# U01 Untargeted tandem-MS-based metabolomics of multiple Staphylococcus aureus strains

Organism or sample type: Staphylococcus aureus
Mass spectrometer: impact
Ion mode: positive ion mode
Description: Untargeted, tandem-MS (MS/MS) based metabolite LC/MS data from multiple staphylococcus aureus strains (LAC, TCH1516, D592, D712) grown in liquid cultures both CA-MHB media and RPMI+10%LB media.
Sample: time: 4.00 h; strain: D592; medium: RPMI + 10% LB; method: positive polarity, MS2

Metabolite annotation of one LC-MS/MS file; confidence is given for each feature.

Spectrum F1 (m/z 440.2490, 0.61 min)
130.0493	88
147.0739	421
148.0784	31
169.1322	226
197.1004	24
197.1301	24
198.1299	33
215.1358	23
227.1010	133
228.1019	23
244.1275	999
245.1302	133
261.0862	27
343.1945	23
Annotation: Likely formula C20H33N5O6 ([M+H]+, ion C20H34N5O6+). Class: Polypeptides.
Fragment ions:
- m/z 244.1275 C10H18N3O4+
- m/z 227.1010 C10H15N2O4+
- m/z 169.1322 C9H17N2O+
- m/z 147.0739 C5H11N2O3+
- m/z 130.0493 C5H8NO3+
Ranked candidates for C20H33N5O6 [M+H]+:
- CC(C)C(NC(=O)C1CCCN1)C(=O)N1CCCC1C(=O)NC(CCC(N)=O)C(=O)O (in silico), p=24%
- other, p=76%

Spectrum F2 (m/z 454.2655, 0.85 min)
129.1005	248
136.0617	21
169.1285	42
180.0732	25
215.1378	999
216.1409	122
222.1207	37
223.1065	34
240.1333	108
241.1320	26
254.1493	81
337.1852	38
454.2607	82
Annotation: Likely formula C21H35N5O6 ([M+H]+, ion C21H36N5O6+). Class: Polypeptides.
Fragment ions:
- m/z 454.2607 C21H36N5O6+ (precursor)
- m/z 215.1378 C10H19N2O3+
- m/z 129.1005 C6H13N2O+
Ranked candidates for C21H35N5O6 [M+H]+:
- CC(C)C(NC(=O)C1CCCN1C(=O)C(CCCCN)NC(=O)C1CCC(=O)N1)C(=O)O (in silico), p=22%
- other, p=78%

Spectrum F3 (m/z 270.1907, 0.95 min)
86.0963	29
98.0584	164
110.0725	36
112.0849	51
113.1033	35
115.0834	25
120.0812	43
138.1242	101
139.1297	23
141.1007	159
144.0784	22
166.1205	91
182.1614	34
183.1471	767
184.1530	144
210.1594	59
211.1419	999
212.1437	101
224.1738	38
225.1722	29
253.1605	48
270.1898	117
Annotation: Likely formula C12H23N5O2 ([M+H]+, ion C12H24N5O2+). Class: Carboxylic acids and derivatives.
Fragment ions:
- m/z 270.1898 C12H24N5O2+ (precursor)
- m/z 211.1419 C11H19N2O2+
- m/z 210.1594 C11H20N3O+
- m/z 183.1471 C10H19N2O+
- m/z 166.1205 C10H16NO+
- m/z 141.1007 C7H13N2O+
- m/z 112.0849 C5H10N3+
- m/z 98.0584 C5H8NO+
Ranked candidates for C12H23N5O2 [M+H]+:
- cyclo(L-Leu-Arg), CC(C)CC1NC(=O)C(CCCNC(=N)N)NC1=O, p=44%
- CCC(C)C1NC(=O)C(CCCNC(=N)N)NC1=O (in silico), p=7%
- other, p=49%

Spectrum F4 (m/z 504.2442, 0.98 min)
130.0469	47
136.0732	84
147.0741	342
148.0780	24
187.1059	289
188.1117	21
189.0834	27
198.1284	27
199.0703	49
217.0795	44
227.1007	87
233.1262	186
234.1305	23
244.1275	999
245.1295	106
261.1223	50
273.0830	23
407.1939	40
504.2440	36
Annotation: Likely formula C24H33N5O7 ([M+H]+, ion C24H34N5O7+). Class: Polypeptides.
Fragment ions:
- m/z 504.2440 C24H34N5O7+ (precursor)
- m/z 244.1275 C10H18N3O4+
- m/z 233.1262 C13H17N2O2+
- m/z 227.1007 C10H15N2O4+
- m/z 217.0795 C8H13N2O5+
- m/z 199.0703 C8H11N2O4+
- m/z 187.1059 C8H15N2O3+
- m/z 147.0741 C5H11N2O3+
Ranked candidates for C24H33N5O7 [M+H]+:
- NC(=O)CCC(NC(=O)C1CCCN1C(=O)C(Cc1ccc(O)cc1)NC(=O)C1CCCN1)C(=O)O (in silico), p=22%
- other, p=78%

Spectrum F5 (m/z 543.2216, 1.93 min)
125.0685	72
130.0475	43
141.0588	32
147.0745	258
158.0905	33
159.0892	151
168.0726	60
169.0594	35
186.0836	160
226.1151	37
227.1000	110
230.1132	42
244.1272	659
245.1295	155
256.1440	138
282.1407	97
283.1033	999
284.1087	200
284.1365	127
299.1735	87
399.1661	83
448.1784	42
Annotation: The ion is C28H32N4NaO6+.
Fragment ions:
- m/z 186.0836 C5H13N3NaO3+
- m/z 168.0726 C5H11N3NaO2+
- m/z 159.0892 C10H11N2+
- m/z 147.0745 C5H11N2O3+
- m/z 130.0475 C5H8NO3+

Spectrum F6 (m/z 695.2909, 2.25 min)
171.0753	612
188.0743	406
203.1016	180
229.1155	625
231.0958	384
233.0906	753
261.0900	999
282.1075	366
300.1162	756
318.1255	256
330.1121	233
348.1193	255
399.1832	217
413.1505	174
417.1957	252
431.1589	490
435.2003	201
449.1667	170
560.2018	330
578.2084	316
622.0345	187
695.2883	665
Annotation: Likely formula C27H46N6O13S ([M+H]+, ion C27H47N6O13S+). Class: Carboxylic acids and derivatives.
Fragment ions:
- m/z 695.2883 C27H47N6O13S+ (precursor)
- m/z 578.2084 C22H36N5O11S+
- m/z 300.1162 C12H18N3O6+
- m/z 233.0906 C12H13N2O3+
- m/z 188.0743 C5H10N5O3+
- m/z 171.0753 C7H11N2O3+

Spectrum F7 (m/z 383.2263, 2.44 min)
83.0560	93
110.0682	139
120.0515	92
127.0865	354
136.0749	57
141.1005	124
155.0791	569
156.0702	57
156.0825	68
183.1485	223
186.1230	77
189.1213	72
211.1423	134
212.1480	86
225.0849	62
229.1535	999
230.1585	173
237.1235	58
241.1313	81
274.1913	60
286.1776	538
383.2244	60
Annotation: Likely formula C18H30N4O5 ([M+H]+, ion C18H31N4O5+). Class: Polypeptides.
Fragment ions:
- m/z 383.2244 C18H31N4O5+ (precursor)
- m/z 241.1313 C15H17N2O+
- m/z 229.1535 C11H21N2O3+
- m/z 225.0849 C10H13N2O4+
- m/z 211.1423 C11H19N2O2+
- m/z 189.1213 C8H17N2O3+
- m/z 183.1485 C10H19N2O+
- m/z 155.0791 C7H11N2O2+
- m/z 141.1005 C7H13N2O+
- m/z 136.0749 C8H10NO+
- m/z 127.0865 C6H11N2O+
Ranked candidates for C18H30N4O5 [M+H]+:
- CC(C)CC(NC(=O)C1CCCN1C(=O)CNC(=O)C1CCCN1)C(=O)O (in silico), p=5%
- CCC(C)C(NC(=O)C1CCCN1C(=O)CNC(=O)C1CCCN1)C(=O)O (in silico), p=5%
- other, p=90%

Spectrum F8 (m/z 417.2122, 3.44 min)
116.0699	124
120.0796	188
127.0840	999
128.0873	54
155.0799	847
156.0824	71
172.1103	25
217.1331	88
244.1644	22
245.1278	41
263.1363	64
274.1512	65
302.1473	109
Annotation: Likely formula C21H28N4O5 ([M+H]+, ion C21H29N4O5+). Class: Polypeptides.
Fragment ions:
- m/z 302.1473 C16H20N3O3+
- m/z 274.1512 C15H20N3O2+
- m/z 263.1363 C14H19N2O3+
- m/z 217.1331 C13H17N2O+
- m/z 155.0799 C7H11N2O2+
- m/z 127.0840 C6H11N2O+
- m/z 120.0796 C8H10N+
- m/z 116.0699 C5H10NO2+
Ranked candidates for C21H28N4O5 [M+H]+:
- NC(Cc1ccccc1)C(=O)N1CCCC1C(=O)NCC(=O)N1CCCC1C(=O)O, p=34%
- NCC(=O)N1CCCC1C(=O)NC(Cc1ccccc1)C(=O)N1CCCC1C(=O)O (in silico), p=12%
- other, p=54%

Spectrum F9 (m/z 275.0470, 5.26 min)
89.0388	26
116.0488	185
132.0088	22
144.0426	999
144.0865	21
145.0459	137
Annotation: Likely formula C13H10N2O3S ([M+H]+, ion C13H11N2O3S+).
Fragment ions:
- m/z 144.0426 C9H6NO+
- m/z 116.0488 C8H6N+
Ranked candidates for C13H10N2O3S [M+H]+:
- Indolokine A4, O=C(C1=NC(C(=O)O)CS1)c1c[nH]c2ccccc12, p=49%
- other, p=51%
